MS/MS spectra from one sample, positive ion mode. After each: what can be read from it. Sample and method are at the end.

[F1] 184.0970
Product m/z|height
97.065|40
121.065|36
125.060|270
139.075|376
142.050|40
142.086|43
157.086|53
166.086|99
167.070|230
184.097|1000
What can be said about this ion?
C9H14NO3+; most likely C9H13NO3 as [M+H]+. No structure assigned. Elutes at 261 s.
Chance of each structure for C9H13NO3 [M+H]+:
3-Aipta, CC(=O)C1=C(O)C(C(C)C)NC1=O (15%)
none of these (85%)
Peak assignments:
97.065 C6H9O+
121.065 C8H9O+
125.060 C7H9O2+
139.075 C8H11O2+
142.050 C6H8NO3+
142.086 C7H12NO2+
157.086 C8H13O3+
166.086 C9H12NO2+
167.070 C9H11O3+
184.097 C9H14NO3+ (precursor)

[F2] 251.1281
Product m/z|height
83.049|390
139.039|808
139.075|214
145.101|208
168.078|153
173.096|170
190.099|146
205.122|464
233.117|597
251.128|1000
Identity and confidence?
The ion is C14H19O4+. Likely class: Pyrans. Elutes at 261 s.
Peak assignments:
83.049 C5H7O+
139.039 C7H7O3+
139.075 C8H11O2+
145.101 C11H13+
168.078 C9H12O3+•
173.096 C12H13O+
190.099 C12H14O2+•
205.122 C13H17O2+
233.117 C14H17O3+
251.128 C14H19O4+ (precursor)

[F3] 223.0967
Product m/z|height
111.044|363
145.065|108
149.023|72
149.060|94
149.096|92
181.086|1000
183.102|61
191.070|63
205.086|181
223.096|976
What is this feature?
The ion is C12H15O4+. Elutes at 262 s.
Peak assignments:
111.044 C6H7O2+
145.065 C10H9O+
149.023 C8H5O3+
149.060 C9H9O2+
149.096 C10H13O+
181.086 C10H13O3+
191.070 C11H11O3+
205.086 C12H13O3+
223.096 C12H15O4+ (precursor)

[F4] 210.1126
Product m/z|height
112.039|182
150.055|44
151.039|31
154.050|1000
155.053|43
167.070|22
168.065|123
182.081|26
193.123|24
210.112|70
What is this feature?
C11H16NO3+; most likely C11H15NO3 as [M+H]+. No structure assigned. Elutes at 262 s.
Peak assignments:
112.039 C5H6NO2+
150.055 C8H8NO2+
154.050 C7H8NO3+
168.065 C8H10NO3+
210.112 C11H16NO3+ (precursor)

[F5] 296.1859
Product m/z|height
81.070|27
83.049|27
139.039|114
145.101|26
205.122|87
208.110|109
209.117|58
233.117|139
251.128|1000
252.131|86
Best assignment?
The ion is C16H26NO4+. Elutes at 266 s.
Peak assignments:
139.039 C7H7O3+
205.122 C13H17O2+
208.110 C12H16O3+•
209.117 C12H17O3+
233.117 C14H17O3+
251.128 C14H19O4+

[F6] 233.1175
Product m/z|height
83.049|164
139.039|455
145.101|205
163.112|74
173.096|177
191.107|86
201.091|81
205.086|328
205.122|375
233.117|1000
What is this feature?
The ion is C14H17O3+. Elutes at 267 s.
Peak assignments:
83.049 C5H7O+
139.039 C7H7O3+
145.101 C11H13+
163.112 C11H15O+
173.096 C12H13O+
191.107 C12H15O2+
201.091 C13H13O2+
205.086 C12H13O3+
205.122 C13H17O2+
233.117 C14H17O3+ (precursor)

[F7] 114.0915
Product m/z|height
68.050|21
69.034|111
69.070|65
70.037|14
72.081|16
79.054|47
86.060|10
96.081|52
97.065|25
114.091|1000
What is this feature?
The ion is C6H12NO+. Elutes at 267 s.
Peak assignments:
68.050 C4H6N+
69.034 C4H5O+
69.070 C5H9+
72.081 C4H10N+
79.054 C6H7+
86.060 C4H8NO+
96.081 C6H10N+
97.065 C6H9O+
114.091 C6H12NO+ (precursor)

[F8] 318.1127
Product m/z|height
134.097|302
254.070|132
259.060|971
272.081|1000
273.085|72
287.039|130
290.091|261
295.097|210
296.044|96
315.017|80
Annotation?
Unassigned. Elutes at 268 s.

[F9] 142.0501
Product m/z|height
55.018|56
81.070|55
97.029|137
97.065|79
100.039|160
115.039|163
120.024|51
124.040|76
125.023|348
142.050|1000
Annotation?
The ion is C6H8NO3+. Elutes at 268 s.
Peak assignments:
55.018 C3H3O+
97.029 C5H5O2+
100.039 C4H6NO2+
115.039 C5H7O3+
124.040 C6H6NO2+
125.023 C6H5O3+
142.050 C6H8NO3+ (precursor)

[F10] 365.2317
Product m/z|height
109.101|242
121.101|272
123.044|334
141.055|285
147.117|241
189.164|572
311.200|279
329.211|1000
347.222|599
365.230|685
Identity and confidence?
No annotation. Elutes at 269 s.

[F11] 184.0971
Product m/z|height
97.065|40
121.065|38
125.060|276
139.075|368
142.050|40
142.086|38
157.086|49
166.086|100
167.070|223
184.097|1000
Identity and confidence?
C9H14NO3+; most likely C9H13NO3 as [M+H]+. No structure assigned. Elutes at 271 s.
Chance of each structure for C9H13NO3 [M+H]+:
3-Aipta, CC(=O)C1=C(O)C(C(C)C)NC1=O (15%)
none of these (85%)
Peak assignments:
97.065 C6H9O+
121.065 C8H9O+
125.060 C7H9O2+
139.075 C8H11O2+
142.050 C6H8NO3+
142.086 C7H12NO2+
157.086 C8H13O3+
166.086 C9H12NO2+
167.070 C9H11O3+
184.097 C9H14NO3+ (precursor)

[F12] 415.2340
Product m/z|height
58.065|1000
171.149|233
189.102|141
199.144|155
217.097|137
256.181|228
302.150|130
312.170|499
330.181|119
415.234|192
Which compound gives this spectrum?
Putatively Tentoxin (C22H30N4O4, [M+H]+): CC(C)CC1NC(=O)C(C)N(C)C(=O)CNC(=O)C(=Cc2ccccc2)N(C)C1=O Stereochemistry is not determined. Elutes at 272 s.
Peak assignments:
58.065 C3H8N+
171.149 C9H19N2O+
189.102 C11H13N2O+
199.144 C10H19N2O2+
217.097 C12H13N2O2+
256.181 C16H22N3+
302.150 C16H20N3O3+
312.170 C18H22N3O2+
330.181 C18H24N3O3+
415.234 C22H31N4O4+ (precursor)

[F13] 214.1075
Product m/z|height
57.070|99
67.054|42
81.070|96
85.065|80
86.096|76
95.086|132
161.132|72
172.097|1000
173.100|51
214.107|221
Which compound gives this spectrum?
The ion is C10H16NO4+. Elutes at 273 s.
Peak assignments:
57.070 C4H9+
67.054 C5H7+
81.070 C6H9+
85.065 C5H9O+
86.096 C5H12N+
95.086 C7H11+
172.097 C8H14NO3+
214.107 C10H16NO4+ (precursor)

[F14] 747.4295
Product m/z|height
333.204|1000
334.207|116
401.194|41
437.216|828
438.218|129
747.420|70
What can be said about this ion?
Unassigned. Elutes at 274 s.

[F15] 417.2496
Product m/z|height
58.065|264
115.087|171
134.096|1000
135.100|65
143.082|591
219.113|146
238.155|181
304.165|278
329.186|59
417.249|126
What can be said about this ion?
C22H33N4O4+; most likely C22H32N4O4 as [M+H]+. No structure assigned. Likely class: Carboxylic acids and derivatives. Elutes at 277 s.
Chance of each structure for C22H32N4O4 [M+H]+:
CC(C)CC1N=C(O)C(C)N(C)C(=O)CN=C(O)C(Cc2ccccc2)N(C)C1=O (14%)
CC(C)CC1NC(=O)C(Cc2ccccc2)N(C)C(=O)CNC(=O)C(C)N(C)C1=O (in silico) (3%)
none of these (83%)
Peak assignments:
58.065 C3H8N+
115.087 C5H11N2O+
134.096 C9H12N+
143.082 C6H11N2O2+
219.113 C12H15N2O2+
238.155 C12H20N3O2+
304.165 C16H22N3O3+
329.186 C19H25N2O3+
417.249 C22H33N4O4+ (precursor)

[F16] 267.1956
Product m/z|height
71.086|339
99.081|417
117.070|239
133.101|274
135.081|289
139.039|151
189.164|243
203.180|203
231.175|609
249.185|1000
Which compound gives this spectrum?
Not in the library, but it fragments like FA 18:2;O offset by -30.0470 = -C2H6. 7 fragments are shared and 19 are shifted. That gives C16H26O3 ([M+H]+). The link is tentative. Elutes at 278 s.
Peak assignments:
99.081 C6H11O+
117.070 C9H9+
133.101 C10H13+
135.081 C9H11O+
203.180 C15H23+
231.175 C16H23O+
249.185 C16H25O2+

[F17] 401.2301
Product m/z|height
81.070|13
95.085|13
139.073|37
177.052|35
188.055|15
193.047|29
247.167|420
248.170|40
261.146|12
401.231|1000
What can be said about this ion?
C22H34NaO5+; most likely C22H34O5 as [M+Na]+. No structure assigned. Likely class: Prenol lipids. Elutes at 280 s.
Peak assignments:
139.073 C6H12NaO2+
177.052 C8H10NaO3+
193.047 C8H10NaO4+
247.167 C14H24NaO2+
401.231 C22H34NaO5+ (precursor)

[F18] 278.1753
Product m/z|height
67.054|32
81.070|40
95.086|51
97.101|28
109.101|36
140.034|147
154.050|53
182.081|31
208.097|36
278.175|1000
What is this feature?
C16H24NO3+; most likely C16H23NO3 as [M+H]+. No structure assigned. Elutes at 281 s.
Chance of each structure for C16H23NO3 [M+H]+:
Cordypyridone B, C=CC1(C)CC(C)CC(C)C1c1c(O)ccn(O)c1=O (18%)
CC1CC(C)C2c3c(ccn(O)c3=O)OC(C)C2(C)C1 (8%)
Asperpyridone A, COn1ccc2c(c1=O)C1C(C)CC(C)CC1C(C)O2 (4%)
Hypocrellutin A, CC1CC(C)C2c3c(ccn(O)c3=O)OC(C)(C1)C2C (4%)
Methyl pyridoxatin, C=CC1CC(C)CC(C)C1c1c(O)ccn(OC)c1=O (3%)
none of these (63%)
Peak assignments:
67.054 C5H7+
81.070 C6H9+
95.086 C7H11+
97.101 C7H13+
109.101 C8H13+
140.034 C6H6NO3+
154.050 C7H8NO3+
182.081 C9H12NO3+
208.097 C11H14NO3+
278.175 C16H24NO3+ (precursor)

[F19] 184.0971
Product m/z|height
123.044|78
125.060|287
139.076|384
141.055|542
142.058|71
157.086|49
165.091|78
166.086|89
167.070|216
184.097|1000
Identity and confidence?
C9H14NO3+; most likely C9H13NO3 as [M+H]+. No structure assigned. Elutes at 282 s.
Chance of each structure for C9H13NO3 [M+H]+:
3-Aipta, CC(=O)C1=C(O)C(C(C)C)NC1=O (19%)
none of these (81%)
Peak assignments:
123.044 C7H7O2+
125.060 C7H9O2+
139.076 C8H11O2+
141.055 C7H9O3+
157.086 C8H13O3+
166.086 C9H12NO2+
167.070 C9H11O3+
184.097 C9H14NO3+ (precursor)

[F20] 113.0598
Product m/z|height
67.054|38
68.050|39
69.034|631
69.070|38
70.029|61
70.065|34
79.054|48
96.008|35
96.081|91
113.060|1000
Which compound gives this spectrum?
The ion is C6H9O2+. Elutes at 282 s.
Chance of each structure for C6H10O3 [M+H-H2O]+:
(Hydroxyethyl)methacrylate, C=C(C)C(=O)OCCO (39%)
none of these (61%)
Peak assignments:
67.054 C5H7+
69.034 C4H5O+
69.070 C5H9+
113.060 C6H9O2+ (precursor)

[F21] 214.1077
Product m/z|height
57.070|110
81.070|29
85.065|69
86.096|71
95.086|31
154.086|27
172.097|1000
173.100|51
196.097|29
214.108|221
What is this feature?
The ion is C10H16NO4+. Elutes at 284 s.
Peak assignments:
57.070 C4H9+
85.065 C5H9O+
86.096 C5H12N+
172.097 C8H14NO3+
214.108 C10H16NO4+ (precursor)

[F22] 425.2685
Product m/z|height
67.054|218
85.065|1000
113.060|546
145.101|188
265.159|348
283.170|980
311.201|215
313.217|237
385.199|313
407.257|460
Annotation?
Unassigned. Elutes at 284 s.

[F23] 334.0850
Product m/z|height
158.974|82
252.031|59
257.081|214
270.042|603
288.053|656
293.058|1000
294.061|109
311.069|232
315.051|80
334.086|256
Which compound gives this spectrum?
No annotation. Elutes at 284 s.

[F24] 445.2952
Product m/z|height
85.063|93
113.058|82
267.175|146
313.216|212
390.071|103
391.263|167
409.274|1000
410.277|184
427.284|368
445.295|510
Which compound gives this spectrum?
The ion is C27H41O5+. Elutes at 285 s.
Peak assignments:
267.175 C19H23O+
313.216 C21H29O2+
391.263 C27H35O2+
409.274 C27H37O3+
427.284 C27H39O4+
445.295 C27H41O5+ (precursor)

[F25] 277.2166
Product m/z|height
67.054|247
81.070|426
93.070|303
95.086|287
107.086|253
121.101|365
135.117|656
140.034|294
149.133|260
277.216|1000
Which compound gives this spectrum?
The ion is C18H29O2+. Elutes at 286 s.
Peak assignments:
67.054 C5H7+
81.070 C6H9+
93.070 C7H9+
95.086 C7H11+
107.086 C8H11+
135.117 C10H15+
149.133 C11H17+
277.216 C18H29O2+ (precursor)

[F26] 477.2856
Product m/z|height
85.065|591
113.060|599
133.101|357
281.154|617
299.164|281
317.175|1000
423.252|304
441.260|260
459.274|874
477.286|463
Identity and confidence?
The ion is C27H41O7+. Elutes at 287 s.
Peak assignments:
85.065 C5H9O+
113.060 C6H9O2+
133.101 C10H13+
299.164 C19H23O3+
317.175 C19H25O4+
423.252 C27H35O4+
459.274 C27H39O6+
477.286 C27H41O7+ (precursor)

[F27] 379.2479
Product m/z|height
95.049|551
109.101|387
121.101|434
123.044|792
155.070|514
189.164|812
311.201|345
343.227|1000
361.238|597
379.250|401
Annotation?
The ion is C22H35O5+. Likely class: Prenol lipids. Elutes at 290 s.
Peak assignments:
95.049 C6H7O+
109.101 C8H13+
123.044 C7H7O2+
155.070 C8H11O3+
189.164 C14H21+
311.201 C21H27O2+
343.227 C22H31O3+
361.238 C22H33O4+
379.250 C22H35O5+ (precursor)

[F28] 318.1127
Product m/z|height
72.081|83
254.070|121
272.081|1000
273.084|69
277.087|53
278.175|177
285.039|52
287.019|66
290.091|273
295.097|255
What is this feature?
No confident match or formula. Elutes at 293 s.

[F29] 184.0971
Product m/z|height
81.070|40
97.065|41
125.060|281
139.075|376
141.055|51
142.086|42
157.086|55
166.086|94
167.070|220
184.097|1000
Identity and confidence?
C9H14NO3+; most likely C9H13NO3 as [M+H]+. No structure assigned. Elutes at 293 s.
Chance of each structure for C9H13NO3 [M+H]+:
3-Aipta, CC(=O)C1=C(O)C(C(C)C)NC1=O (20%)
none of these (80%)
Peak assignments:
81.070 C6H9+
97.065 C6H9O+
125.060 C7H9O2+
139.075 C8H11O2+
141.055 C7H9O3+
142.086 C7H12NO2+
157.086 C8H13O3+
166.086 C9H12NO2+
167.070 C9H11O3+
184.097 C9H14NO3+ (precursor)

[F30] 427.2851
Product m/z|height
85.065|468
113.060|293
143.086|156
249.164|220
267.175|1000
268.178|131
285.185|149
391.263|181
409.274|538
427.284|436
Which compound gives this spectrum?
The ion is C27H39O4+. Likely class: Steroids and steroid derivatives. Elutes at 294 s.
Peak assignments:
85.065 C5H9O+
113.060 C6H9O2+
143.086 C11H11+
249.164 C19H21+
267.175 C19H23O+
285.185 C19H25O2+
391.263 C27H35O2+
409.274 C27H37O3+
427.284 C27H39O4+ (precursor)

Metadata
Organism: Alternaria
Instrument: Q Exactive
Preparation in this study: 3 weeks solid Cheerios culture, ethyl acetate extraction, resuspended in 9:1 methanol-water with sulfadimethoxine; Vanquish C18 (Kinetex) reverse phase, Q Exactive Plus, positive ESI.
Extract: ethyl acetate
Method: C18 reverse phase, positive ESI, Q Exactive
Material: fungal culture extract
Time: 3 weeks
Study: Chemical and Genetic Fungal Diversity
